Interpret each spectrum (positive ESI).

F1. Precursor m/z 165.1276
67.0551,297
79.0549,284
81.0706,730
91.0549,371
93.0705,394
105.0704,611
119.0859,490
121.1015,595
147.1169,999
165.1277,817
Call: Ion C11H17O+, likely [M+H]+ of C11H16O; structure open. Likely class: Organooxygen compounds. Estimated probability 0.82. CE 27.5.
Peaks: 165.1277 = precursor | 147.1169 = C11H15+ | 121.1015 = C9H13+ | 119.0859 = C9H11+ | 105.0704 = C8H9+ | 93.0705 = C7H9+ | 91.0549 = C7H7+ | 81.0706 = C6H9+ | 79.0549 = C6H7+ | 67.0551 = C5H7+
Chance of each structure for C11H16O [M+H]+: bicyclo[5.3.1]undec-7-en-2-one, O=C1CCCCC2=CCCC1C2 (0.10) | other (0.90)

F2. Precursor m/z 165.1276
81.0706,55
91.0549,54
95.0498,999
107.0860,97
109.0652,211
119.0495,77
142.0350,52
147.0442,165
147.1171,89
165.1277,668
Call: Ion formula C11H17O+; adduct and structure open. Estimated probability 1.00. CE 27.5.
Peaks: 165.1277 = precursor | 147.1171 = C11H15+ | 109.0652 = C7H9O+ | 107.0860 = C8H11+ | 95.0498 = C6H7O+ | 91.0549 = C7H7+ | 81.0706 = C6H9+

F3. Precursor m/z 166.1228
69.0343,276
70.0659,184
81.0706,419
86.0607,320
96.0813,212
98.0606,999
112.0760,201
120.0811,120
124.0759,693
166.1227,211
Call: Ion formula C10H16NO+; adduct and structure open. Estimated probability 1.00. CE 27.5.
Peaks: 166.1227 = precursor | 124.0759 = C7H10NO+ | 120.0811 = C8H10N+ | 112.0760 = C6H10NO+ | 98.0606 = C5H8NO+ | 96.0813 = C6H10N+ | 86.0607 = C4H8NO+ | 81.0706 = C6H9+ | 70.0659 = C4H8N+ | 69.0343 = C4H5O+

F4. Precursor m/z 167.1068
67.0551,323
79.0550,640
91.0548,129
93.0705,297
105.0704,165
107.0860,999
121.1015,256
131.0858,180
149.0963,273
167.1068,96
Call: Ion formula C10H15O2+; adduct and structure open. Estimated probability 1.00. CE 27.5.
Peaks: 167.1068 = precursor | 149.0963 = C10H13O+ | 131.0858 = C10H11+ | 121.1015 = C9H13+ | 107.0860 = C8H11+ | 105.0704 = C8H9+ | 93.0705 = C7H9+ | 91.0548 = C7H7+ | 79.0550 = C6H7+ | 67.0551 = C5H7+

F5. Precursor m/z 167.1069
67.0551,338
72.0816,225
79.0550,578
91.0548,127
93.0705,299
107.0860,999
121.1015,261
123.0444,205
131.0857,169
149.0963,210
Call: Ion formula C10H15O2+; adduct and structure open. Estimated probability 1.00. CE 27.5.
Peaks: 149.0963 = C10H13O+ | 131.0857 = C10H11+ | 123.0444 = C7H7O2+ | 121.1015 = C9H13+ | 107.0860 = C8H11+ | 93.0705 = C7H9+ | 91.0548 = C7H7+ | 79.0550 = C6H7+ | 67.0551 = C5H7+

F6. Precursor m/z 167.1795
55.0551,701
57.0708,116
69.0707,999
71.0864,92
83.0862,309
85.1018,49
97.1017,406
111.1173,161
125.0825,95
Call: Ion formula C12H23+; adduct and structure open. Estimated probability 0.99. CE 27.5.
Peaks: 111.1173 = C8H15+ | 97.1017 = C7H13+ | 85.1018 = C6H13+ | 83.0862 = C6H11+ | 71.0864 = C5H11+ | 69.0707 = C5H9+ | 57.0708 = C4H9+ | 55.0551 = C4H7+

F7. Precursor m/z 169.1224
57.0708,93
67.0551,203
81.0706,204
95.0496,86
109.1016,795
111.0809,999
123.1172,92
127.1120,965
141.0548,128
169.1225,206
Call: Ion C10H17O2+, likely [M+H]+ of C10H16O2; structure open. Estimated probability 0.92. CE 27.5.
Peaks: 169.1225 = precursor | 127.1120 = C8H15O+ | 123.1172 = C9H15+ | 111.0809 = C7H11O+ | 109.1016 = C8H13+ | 95.0496 = C6H7O+ | 81.0706 = C6H9+ | 67.0551 = C5H7+ | 57.0708 = C4H9+
Chance of each structure for C10H16O2 [M+H]+: Jasmine lactone, CCC=CCC1CCCC(=O)O1 (0.04) | 4,5-dimethyloct-4-ene-2,7-dione, CC(=O)CC(C)=C(C)CC(C)=O (0.04) | dec-7-ene-2,4-dione, CCC=CCCC(=O)CC(C)=O (0.03) | other (0.89)

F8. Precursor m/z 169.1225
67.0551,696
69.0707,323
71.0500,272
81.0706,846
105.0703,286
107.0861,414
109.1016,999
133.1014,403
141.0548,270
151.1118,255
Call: Ion formula C10H17O2+; adduct and structure open. Estimated probability 1.00. CE 27.5.
Peaks: 151.1118 = C10H15O+ | 133.1014 = C10H13+ | 109.1016 = C8H13+ | 107.0861 = C8H11+ | 105.0703 = C8H9+ | 81.0706 = C6H9+ | 71.0500 = C4H7O+ | 69.0707 = C5H9+ | 67.0551 = C5H7+

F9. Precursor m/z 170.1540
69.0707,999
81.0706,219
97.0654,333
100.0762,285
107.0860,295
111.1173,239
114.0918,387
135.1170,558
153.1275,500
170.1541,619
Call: Ion formula C10H20NO+; adduct and structure open. Estimated probability 1.00. CE 27.5.
Peaks: 170.1541 = precursor | 153.1275 = C10H17O+ | 135.1170 = C10H15+ | 114.0918 = C6H12NO+ | 111.1173 = C8H15+ | 107.0860 = C8H11+ | 100.0762 = C5H10NO+ | 97.0654 = C6H9O+ | 81.0706 = C6H9+ | 69.0707 = C5H9+

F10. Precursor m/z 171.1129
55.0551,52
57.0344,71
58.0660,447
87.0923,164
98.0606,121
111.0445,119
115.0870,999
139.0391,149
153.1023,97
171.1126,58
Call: Ion C8H15N2O2+, likely [M+H]+ of C8H14N2O2; structure open. Estimated probability 0.92. CE 27.5.
Peaks: 171.1126 = precursor | 153.1023 = C8H13N2O+ | 115.0870 = C5H11N2O+ | 111.0445 = C6H7O2+ | 98.0606 = C5H8NO+ | 87.0923 = C4H11N2+ | 58.0660 = C3H8N+ | 57.0344 = C3H5O+ | 55.0551 = C4H7+

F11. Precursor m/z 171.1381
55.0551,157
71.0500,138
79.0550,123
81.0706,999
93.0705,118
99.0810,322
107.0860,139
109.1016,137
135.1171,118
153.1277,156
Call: Ion formula C10H19O2+; adduct and structure open. Estimated probability 1.00. CE 27.5.
Peaks: 153.1277 = C10H17O+ | 135.1171 = C10H15+ | 109.1016 = C8H13+ | 107.0860 = C8H11+ | 99.0810 = C6H11O+ | 93.0705 = C7H9+ | 81.0706 = C6H9+ | 79.0550 = C6H7+ | 71.0500 = C4H7O+ | 55.0551 = C4H7+

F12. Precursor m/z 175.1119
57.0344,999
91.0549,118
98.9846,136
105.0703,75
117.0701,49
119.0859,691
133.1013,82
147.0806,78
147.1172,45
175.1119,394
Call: Ion formula C12H15O+; adduct and structure open. Estimated probability 1.00. CE 27.5.
Peaks: 175.1119 = precursor | 147.1172 = C11H15+ | 147.0806 = C10H11O+ | 133.1013 = C10H13+ | 119.0859 = C9H11+ | 117.0701 = C9H9+ | 105.0703 = C8H9+ | 91.0549 = C7H7+ | 57.0344 = C3H5O+

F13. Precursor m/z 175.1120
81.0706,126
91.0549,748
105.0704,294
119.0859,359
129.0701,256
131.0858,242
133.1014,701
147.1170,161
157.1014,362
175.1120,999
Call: Ion formula C12H15O+; adduct and structure open. Estimated probability 1.00. CE 27.5.
Peaks: 175.1120 = precursor | 157.1014 = C12H13+ | 147.1170 = C11H15+ | 133.1014 = C10H13+ | 131.0858 = C10H11+ | 129.0701 = C10H9+ | 119.0859 = C9H11+ | 105.0704 = C8H9+ | 91.0549 = C7H7+ | 81.0706 = C6H9+

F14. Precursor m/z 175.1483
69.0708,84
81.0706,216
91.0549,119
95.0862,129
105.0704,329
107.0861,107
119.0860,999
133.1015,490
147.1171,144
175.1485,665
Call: Ion formula C13H19+; adduct and structure open. Estimated probability 1.00. CE 27.5.
Peaks: 175.1485 = precursor | 147.1171 = C11H15+ | 133.1015 = C10H13+ | 119.0860 = C9H11+ | 107.0861 = C8H11+ | 105.0704 = C8H9+ | 95.0862 = C7H11+ | 91.0549 = C7H7+ | 81.0706 = C6H9+ | 69.0708 = C5H9+
Chance of each structure for C13H20O [M+H-H2O]+: 2,5,5-trimethyl-1,3,6,7-tetrahydronaphthalen-2-ol, CC1(O)CC=C2C(=CCCC2(C)C)C1 (0.12) | CC1=CC2=CC(O)CC(C)(C)C2CC1 (in silico) (0.03) | other (0.85)

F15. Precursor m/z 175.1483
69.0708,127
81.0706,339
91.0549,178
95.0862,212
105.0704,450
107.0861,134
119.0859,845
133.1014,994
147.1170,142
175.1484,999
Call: Ion formula C13H19+; adduct and structure open. Estimated probability 1.00. CE 27.5.
Peaks: 175.1484 = precursor | 147.1170 = C11H15+ | 133.1014 = C10H13+ | 119.0859 = C9H11+ | 107.0861 = C8H11+ | 105.0704 = C8H9+ | 95.0862 = C7H11+ | 91.0549 = C7H7+ | 81.0706 = C6H9+ | 69.0708 = C5H9+
Chance of each structure for C13H20O [M+H-H2O]+: 2,5,5-trimethyl-1,3,6,7-tetrahydronaphthalen-2-ol, CC1(O)CC=C2C(=CCCC2(C)C)C1 (0.12) | CC1=CC2=CC(O)CC(C)(C)C2CC1 (in silico) (0.03) | other (0.85)

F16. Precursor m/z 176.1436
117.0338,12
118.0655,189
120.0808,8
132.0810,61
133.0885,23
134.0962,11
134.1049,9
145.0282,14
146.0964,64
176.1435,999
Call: Ion formula C12H18N+; adduct and structure open. Estimated probability 0.99. CE 27.5.
Peaks: 176.1435 = precursor | 146.0964 = C10H12N+ | 134.0962 = C9H12N+ | 132.0810 = C9H10N+ | 120.0808 = C8H10N+ | 118.0655 = C8H8N+

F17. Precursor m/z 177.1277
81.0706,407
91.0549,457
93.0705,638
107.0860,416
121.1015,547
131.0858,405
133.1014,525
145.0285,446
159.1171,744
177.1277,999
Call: Ion formula C12H17O+; adduct and structure open. Estimated probability 1.00. CE 27.5.
Peaks: 177.1277 = precursor | 159.1171 = C12H15+ | 133.1014 = C10H13+ | 131.0858 = C10H11+ | 121.1015 = C9H13+ | 107.0860 = C8H11+ | 93.0705 = C7H9+ | 91.0549 = C7H7+ | 81.0706 = C6H9+

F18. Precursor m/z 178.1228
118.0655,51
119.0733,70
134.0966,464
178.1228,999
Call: Ion C11H16NO+, likely [M+H]+ of C11H15NO; structure open. Estimated probability 0.93. CE 27.5.
Peaks: 178.1228 = precursor | 134.0966 = C9H12N+ | 119.0733 = C8H9N+• | 118.0655 = C8H8N+

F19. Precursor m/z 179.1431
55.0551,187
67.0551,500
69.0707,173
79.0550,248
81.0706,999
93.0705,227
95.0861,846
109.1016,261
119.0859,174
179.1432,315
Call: Ion formula C12H19O+; adduct and structure open. Estimated probability 1.00. CE 27.5.
Peaks: 179.1432 = precursor | 119.0859 = C9H11+ | 109.1016 = C8H13+ | 95.0861 = C7H11+ | 93.0705 = C7H9+ | 81.0706 = C6H9+ | 79.0550 = C6H7+ | 69.0707 = C5H9+ | 67.0551 = C5H7+ | 55.0551 = C4H7+

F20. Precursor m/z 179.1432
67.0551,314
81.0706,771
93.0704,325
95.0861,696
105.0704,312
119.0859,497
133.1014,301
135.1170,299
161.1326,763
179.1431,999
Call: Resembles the [M+H-2H2O]+ spectrum of 12-Hydroxy lauric acid (O=C(O)CCCCCCCCCCCO, m/z 181.1587); the precursor differs by -H2. Ion formula C12H19O+. The formula is firmer than the structure. CE 27.5.
Peaks: 179.1431 = precursor | 161.1326 = C12H17+ | 135.1170 = C10H15+ | 133.1014 = C10H13+ | 119.0859 = C9H11+ | 105.0704 = C8H9+ | 95.0861 = C7H11+ | 93.0704 = C7H9+ | 81.0706 = C6H9+ | 67.0551 = C5H7+

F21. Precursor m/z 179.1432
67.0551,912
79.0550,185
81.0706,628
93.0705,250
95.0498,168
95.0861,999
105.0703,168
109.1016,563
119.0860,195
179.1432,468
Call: Ion formula C12H19O+; adduct and structure open. Estimated probability 1.00. CE 27.5.
Peaks: 179.1432 = precursor | 119.0860 = C9H11+ | 109.1016 = C8H13+ | 105.0703 = C8H9+ | 95.0861 = C7H11+ | 95.0498 = C6H7O+ | 93.0705 = C7H9+ | 81.0706 = C6H9+ | 79.0550 = C6H7+ | 67.0551 = C5H7+

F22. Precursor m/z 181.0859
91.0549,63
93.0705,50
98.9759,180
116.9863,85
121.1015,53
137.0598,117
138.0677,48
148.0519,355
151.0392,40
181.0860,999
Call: Ion formula C10H13O3+; adduct and structure open. Estimated probability 1.00. CE 27.5.
Peaks: 181.0860 = precursor | 151.0392 = C8H7O3+ | 148.0519 = C9H8O2+• | 138.0677 = C8H10O2+• | 137.0598 = C8H9O2+ | 93.0705 = C7H9+ | 91.0549 = C7H7+

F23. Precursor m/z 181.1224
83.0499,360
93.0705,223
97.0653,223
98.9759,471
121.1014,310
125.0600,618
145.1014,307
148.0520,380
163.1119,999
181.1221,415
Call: Ion C11H17O2+, likely [M+H]+ of C11H16O2; structure open. Estimated probability 0.93. CE 27.5.
Peaks: 181.1221 = precursor | 163.1119 = C11H15O+ | 145.1014 = C11H13+ | 125.0600 = C7H9O2+ | 121.1014 = C9H13+ | 97.0653 = C6H9O+ | 93.0705 = C7H9+ | 83.0499 = C5H7O+

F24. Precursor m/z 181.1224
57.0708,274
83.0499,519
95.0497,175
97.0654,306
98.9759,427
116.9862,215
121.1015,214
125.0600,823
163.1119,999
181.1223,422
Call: Ion C11H17O2+, likely [M+H]+ of C11H16O2; structure open. Estimated probability 0.95. CE 27.5.
Peaks: 181.1223 = precursor | 163.1119 = C11H15O+ | 125.0600 = C7H9O2+ | 121.1015 = C9H13+ | 97.0654 = C6H9O+ | 95.0497 = C6H7O+ | 83.0499 = C5H7O+ | 57.0708 = C4H9+

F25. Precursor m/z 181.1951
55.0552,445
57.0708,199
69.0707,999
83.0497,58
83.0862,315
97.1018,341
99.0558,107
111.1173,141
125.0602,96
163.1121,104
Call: Ion formula C13H25+; adduct and structure open. Estimated probability 0.99. CE 27.5.
Peaks: 111.1173 = C8H15+ | 97.1018 = C7H13+ | 83.0862 = C6H11+ | 69.0707 = C5H9+ | 57.0708 = C4H9+ | 55.0552 = C4H7+

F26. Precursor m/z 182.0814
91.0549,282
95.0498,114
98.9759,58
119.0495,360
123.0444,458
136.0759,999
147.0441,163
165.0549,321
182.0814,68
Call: Putatively Tyrosine (C9H11NO3, [M+H]+): NC(Cc1ccc(O)cc1)C(=O)O. CE 27.5.
Peaks: 182.0814 = precursor | 165.0549 = C9H9O3+ | 147.0441 = C9H7O2+ | 136.0759 = C8H10NO+ | 123.0444 = C7H7O2+ | 119.0495 = C8H7O+ | 95.0498 = C6H7O+ | 91.0549 = C7H7+

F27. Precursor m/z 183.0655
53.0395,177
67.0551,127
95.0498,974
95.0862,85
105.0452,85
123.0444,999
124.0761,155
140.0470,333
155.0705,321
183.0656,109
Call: [M+H]+ of C9H10O4. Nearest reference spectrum Syringaldehyde, COc1cc(C=O)cc(OC)c1O; the fit is partial, so an isomer is as likely. Class: Phenols. CE 27.5.
Peaks: 183.0656 = precursor | 155.0705 = C8H11O3+ | 140.0470 = C7H8O3+• | 123.0444 = C7H7O2+ | 95.0498 = C6H7O+ | 67.0551 = C5H7+ | 53.0395 = C4H5+

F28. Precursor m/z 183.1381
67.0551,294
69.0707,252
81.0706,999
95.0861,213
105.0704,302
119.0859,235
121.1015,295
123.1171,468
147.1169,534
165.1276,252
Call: Ion formula C11H19O2+; adduct and structure open. Estimated probability 1.00. CE 27.5.
Peaks: 165.1276 = C11H17O+ | 147.1169 = C11H15+ | 123.1171 = C9H15+ | 121.1015 = C9H13+ | 119.0859 = C9H11+ | 105.0704 = C8H9+ | 95.0861 = C7H11+ | 81.0706 = C6H9+ | 69.0707 = C5H9+ | 67.0551 = C5H7+

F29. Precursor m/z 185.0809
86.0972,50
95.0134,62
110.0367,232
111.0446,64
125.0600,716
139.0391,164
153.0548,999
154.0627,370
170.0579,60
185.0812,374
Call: 3,4,5-Trimethoxyphenol, C9H12O4, [M+H]+, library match (level 2). SMILES COc1cc(O)cc(OC)c1OC. CE 27.5.
Peaks: 185.0812 = precursor | 154.0627 = C8H10O3+• | 153.0548 = C8H9O3+ | 139.0391 = C7H7O3+ | 125.0600 = C7H9O2+ | 111.0446 = C6H7O2+ | 110.0367 = C6H6O2+• | 95.0134 = C5H3O2+

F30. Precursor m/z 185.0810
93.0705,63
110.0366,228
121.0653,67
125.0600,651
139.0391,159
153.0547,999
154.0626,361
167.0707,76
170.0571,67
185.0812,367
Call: Level 3: C9H12O4 | [M+H]+ | 3,4,5-Trimethoxyphenol or isomer | COc1cc(O)cc(OC)c1OC. Compound class: Benzenoids > Phenols. CE 27.5.
Peaks: 185.0812 = precursor | 154.0626 = C8H10O3+• | 153.0547 = C8H9O3+ | 139.0391 = C7H7O3+ | 125.0600 = C7H9O2+ | 110.0366 = C6H6O2+•

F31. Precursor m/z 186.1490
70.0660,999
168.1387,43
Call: Ion C10H20NO2+, likely [M+H]+ of C10H19NO2; structure open. Estimated probability 0.96. CE 27.5.
Peaks: 168.1387 = C10H18NO+ | 70.0660 = C4H8N+

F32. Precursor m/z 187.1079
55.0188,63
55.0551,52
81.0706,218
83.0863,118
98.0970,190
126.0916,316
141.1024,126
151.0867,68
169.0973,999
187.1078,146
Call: Ion C8H15N2O3+, likely [M+H]+ of C8H14N2O3; structure open. Estimated probability 0.89. CE 27.5.
Peaks: 187.1078 = precursor | 169.0973 = C8H13N2O2+ | 151.0867 = C8H11N2O+ | 141.1024 = C7H13N2O+ | 126.0916 = C7H12NO+ | 98.0970 = C6H12N+ | 83.0863 = C6H11+ | 81.0706 = C6H9+ | 55.0551 = C4H7+ | 55.0188 = C3H3O+
Chance of each structure for C8H14N2O3 [M+H]+: 4-(5-methyl-2-oxoimidazolidin-4-yl)butanoic acid, CC1NC(=O)NC1CCCC(=O)O (0.28) | other (0.72)

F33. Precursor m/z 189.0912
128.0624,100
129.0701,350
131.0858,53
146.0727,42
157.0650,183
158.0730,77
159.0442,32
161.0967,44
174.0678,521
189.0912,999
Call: Ion formula C12H13O2+; adduct and structure open. Estimated probability 1.00. CE 27.5.
Peaks: 189.0912 = precursor | 174.0678 = C11H10O2+• | 161.0967 = C11H13O+ | 159.0442 = C10H7O2+ | 158.0730 = C11H10O+• | 157.0650 = C11H9O+ | 131.0858 = C10H11+ | 129.0701 = C10H9+ | 128.0624 = C10H8+•

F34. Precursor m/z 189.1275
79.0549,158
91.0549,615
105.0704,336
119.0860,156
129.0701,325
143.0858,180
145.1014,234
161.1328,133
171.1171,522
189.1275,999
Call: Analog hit: Dihydrojasmonic Acid | CCCCCC1C(=O)CCC1CC(=O)O | [M+H-2H2O]+ | delta +12.0000 | +C. Ion formula C13H17O+. Treat the relationship as a lead only. CE 27.5.
Peaks: 189.1275 = precursor | 171.1171 = C13H15+ | 161.1328 = C12H17+ | 145.1014 = C11H13+ | 143.0858 = C11H11+ | 129.0701 = C10H9+ | 119.0860 = C9H11+ | 105.0704 = C8H9+ | 91.0549 = C7H7+ | 79.0549 = C6H7+

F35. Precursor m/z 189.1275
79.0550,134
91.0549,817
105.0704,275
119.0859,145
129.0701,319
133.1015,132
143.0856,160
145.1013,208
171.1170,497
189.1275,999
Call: Ion formula C13H17O+; adduct and structure open. Estimated probability 1.00. CE 27.5.
Peaks: 189.1275 = precursor | 171.1170 = C13H15+ | 145.1013 = C11H13+ | 143.0856 = C11H11+ | 133.1015 = C10H13+ | 129.0701 = C10H9+ | 119.0859 = C9H11+ | 105.0704 = C8H9+ | 91.0549 = C7H7+ | 79.0550 = C6H7+

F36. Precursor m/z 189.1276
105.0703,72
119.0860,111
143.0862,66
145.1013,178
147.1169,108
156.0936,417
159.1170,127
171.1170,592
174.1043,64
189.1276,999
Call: Ion formula C13H17O+; adduct and structure open. Estimated probability 1.00. CE 27.5.
Peaks: 189.1276 = precursor | 174.1043 = C12H14O+• | 171.1170 = C13H15+ | 159.1170 = C12H15+ | 156.0936 = C12H12+• | 147.1169 = C11H15+ | 145.1013 = C11H13+ | 143.0862 = C11H11+ | 119.0860 = C9H11+ | 105.0703 = C8H9+

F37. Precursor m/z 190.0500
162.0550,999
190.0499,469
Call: Ion C10H8NO3+, likely [M+H]+ of C10H7NO3; structure open. Likely class: Quinolines and derivatives. Estimated probability 0.99. CE 27.5.
Peaks: 190.0499 = precursor | 162.0550 = C9H8NO2+
Chance of each structure for C10H7NO3 [M+H]+: Kynurenic acid, O=C(O)c1cc(=O)c2ccccc2[nH]1 (0.30) | 8-hydroxy-2-quinolinecarboxylic acid, O=C(O)c1ccc2cccc(O)c2n1 (0.06) | other (0.64)

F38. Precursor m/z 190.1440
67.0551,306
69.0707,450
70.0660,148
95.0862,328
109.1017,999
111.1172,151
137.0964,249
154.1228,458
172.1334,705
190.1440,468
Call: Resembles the [M+H]+ spectrum of a known compound (CCCC(C)CC(CN)CC(=O)O, m/z 188.1645); the precursor differs by +O -CH2. Ion C9H20NO3+, neutral C9H19NO3. The scaffold is a hypothesis. CE 27.5.
Peaks: 190.1440 = precursor | 172.1334 = C9H18NO2+ | 154.1228 = C9H16NO+ | 137.0964 = C9H13O+ | 111.1172 = C8H15+ | 109.1017 = C8H13+ | 95.0862 = C7H11+ | 69.0707 = C5H9+ | 67.0551 = C5H7+

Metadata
Species named by the depositors: Robinia pseudoacacia
Mass spectrometer: Q Exactive
Data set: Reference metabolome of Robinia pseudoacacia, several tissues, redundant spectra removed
